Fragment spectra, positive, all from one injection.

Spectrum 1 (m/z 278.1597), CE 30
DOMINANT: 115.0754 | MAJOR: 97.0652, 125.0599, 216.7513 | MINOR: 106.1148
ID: Composition C12H24NO6+; not identified further. tR 11 s.

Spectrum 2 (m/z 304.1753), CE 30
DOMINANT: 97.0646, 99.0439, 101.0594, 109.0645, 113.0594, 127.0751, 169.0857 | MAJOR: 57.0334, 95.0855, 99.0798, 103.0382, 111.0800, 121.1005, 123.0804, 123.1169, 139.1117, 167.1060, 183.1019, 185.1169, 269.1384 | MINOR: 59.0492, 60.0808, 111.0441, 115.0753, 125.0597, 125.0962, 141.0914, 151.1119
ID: Composition C14H26NO6+; not identified further. tR 18 s.

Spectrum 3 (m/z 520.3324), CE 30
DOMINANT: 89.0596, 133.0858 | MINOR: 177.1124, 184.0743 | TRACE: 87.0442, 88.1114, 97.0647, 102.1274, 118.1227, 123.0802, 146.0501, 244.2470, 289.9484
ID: C22H46O12, seen as [M+NH4]+; assigned to undecaethylene glycol, OCCOCCOCCOCCOCCOCCOCCOCCOCCOCCOCCO. tR 40 s.
Candidates for C22H46O12 [M+NH4]+, with the chance of each: 0.94 undecaethylene glycol, OCCOCCOCCOCCOCCOCCOCCOCCOCCOCCOCCO; 0.06 not listed

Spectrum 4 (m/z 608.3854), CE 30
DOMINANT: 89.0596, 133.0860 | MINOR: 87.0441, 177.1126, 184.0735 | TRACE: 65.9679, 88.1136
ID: C26H54O14, seen as [M+NH4]+; assigned to HO-PEG13-OH, OCCOCCOCCOCCOCCOCCOCCOCCOCCOCCOCCOCCOCCO. tR 41 s.
Candidates for C26H54O14 [M+NH4]+, with the chance of each: 0.95 HO-PEG13-OH, OCCOCCOCCOCCOCCOCCOCCOCCOCCOCCOCCOCCOCCO; 0.05 not listed

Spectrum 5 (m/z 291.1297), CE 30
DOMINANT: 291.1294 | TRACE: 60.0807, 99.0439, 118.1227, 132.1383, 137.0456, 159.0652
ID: Best formula C10H18N4O6 as [M+H]+; not identified further. tR 43 s.

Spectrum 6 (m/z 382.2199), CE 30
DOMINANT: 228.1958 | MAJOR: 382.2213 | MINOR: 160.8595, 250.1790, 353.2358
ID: Composition C18H33NNaO6+; not identified further. Another ion of the same compound would help confirm this. tR 48 s.

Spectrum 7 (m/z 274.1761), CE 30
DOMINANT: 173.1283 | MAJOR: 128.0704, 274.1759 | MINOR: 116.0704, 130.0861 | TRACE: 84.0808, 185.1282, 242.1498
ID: Tentative composition C12H24N3O4+. tR 48 s.

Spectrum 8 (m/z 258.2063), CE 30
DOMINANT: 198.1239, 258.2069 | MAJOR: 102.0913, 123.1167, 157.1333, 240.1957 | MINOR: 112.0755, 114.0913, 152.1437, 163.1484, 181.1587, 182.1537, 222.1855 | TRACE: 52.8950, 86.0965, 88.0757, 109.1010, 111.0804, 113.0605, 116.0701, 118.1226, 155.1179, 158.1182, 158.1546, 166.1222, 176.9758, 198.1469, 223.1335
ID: Composition C14H28NO3+; not identified further. tR 49 s.

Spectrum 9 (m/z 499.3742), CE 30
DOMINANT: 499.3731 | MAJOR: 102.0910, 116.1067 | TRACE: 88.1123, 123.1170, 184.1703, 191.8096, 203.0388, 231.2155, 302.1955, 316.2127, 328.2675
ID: Likely formula C27H50N2O6 ([M+H]+, ion C27H51N2O6+). tR 52 s.

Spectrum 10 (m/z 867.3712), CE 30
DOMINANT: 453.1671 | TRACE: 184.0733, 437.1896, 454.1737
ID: Unassigned. tR 53 s.

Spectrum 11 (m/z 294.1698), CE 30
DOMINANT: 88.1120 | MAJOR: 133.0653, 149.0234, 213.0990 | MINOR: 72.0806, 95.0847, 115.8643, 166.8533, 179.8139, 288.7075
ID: Composition C16H24NO4+; not identified further. Another ion of the same compound would help confirm this. tR 53 s.

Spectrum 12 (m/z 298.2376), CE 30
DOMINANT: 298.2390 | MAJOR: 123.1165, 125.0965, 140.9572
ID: Composition C17H32NO3+; not identified further. tR 57 s.

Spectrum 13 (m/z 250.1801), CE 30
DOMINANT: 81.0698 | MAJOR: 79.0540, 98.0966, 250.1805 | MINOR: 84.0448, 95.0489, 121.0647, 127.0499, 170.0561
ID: Likely formula C15H23NO2 ([M+H]+, ion C15H24NO2+). Likely class: Phenol ethers. tR 58 s.

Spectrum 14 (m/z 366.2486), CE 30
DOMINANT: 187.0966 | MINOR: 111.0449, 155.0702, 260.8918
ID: Composition C17H36NO7+; not identified further. tR 63 s.

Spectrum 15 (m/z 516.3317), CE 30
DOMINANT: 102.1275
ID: The ion is best explained as C30H46NO6+. tR 68 s.

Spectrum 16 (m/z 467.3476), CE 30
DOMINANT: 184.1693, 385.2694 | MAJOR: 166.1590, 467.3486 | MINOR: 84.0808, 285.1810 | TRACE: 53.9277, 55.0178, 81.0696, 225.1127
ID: The ion is best explained as C26H47N2O5+. tR 73 s.

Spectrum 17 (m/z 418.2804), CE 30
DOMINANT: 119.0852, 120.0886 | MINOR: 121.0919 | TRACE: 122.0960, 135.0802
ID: Unassigned. tR 75 s.

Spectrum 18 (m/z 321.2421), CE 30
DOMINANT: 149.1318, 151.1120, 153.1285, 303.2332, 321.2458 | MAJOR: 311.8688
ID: No annotation. tR 78 s.

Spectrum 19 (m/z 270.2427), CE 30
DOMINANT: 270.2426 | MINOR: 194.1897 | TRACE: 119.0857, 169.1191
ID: Composition C16H32NO2+; not identified further. tR 81 s.

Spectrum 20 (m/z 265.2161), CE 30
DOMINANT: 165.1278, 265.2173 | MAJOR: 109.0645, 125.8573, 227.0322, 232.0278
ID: Composition C17H29O2+; not identified further. tR 81 s.

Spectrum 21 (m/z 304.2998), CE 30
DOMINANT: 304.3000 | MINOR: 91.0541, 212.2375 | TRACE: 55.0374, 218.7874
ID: Composition C21H38N+; not identified further. Likely class: Benzene and substituted derivatives. tR 85 s.

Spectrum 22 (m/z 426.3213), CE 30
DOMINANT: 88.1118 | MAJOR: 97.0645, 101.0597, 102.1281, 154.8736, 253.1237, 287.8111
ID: Composition C24H44NO5+; not identified further. tR 89 s.
Candidates for C24H40O5 [M+NH4]+, with the chance of each: 0.12 Muricholic acid, CC(CCC(=O)O)C1CCC2C3C(O)C(O)C4CC(O)CCC4(C)C3CCC12C; 0.88 not listed

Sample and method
Mass spectrometer: Thermo Orbitrap ID-X Tribrid
Sample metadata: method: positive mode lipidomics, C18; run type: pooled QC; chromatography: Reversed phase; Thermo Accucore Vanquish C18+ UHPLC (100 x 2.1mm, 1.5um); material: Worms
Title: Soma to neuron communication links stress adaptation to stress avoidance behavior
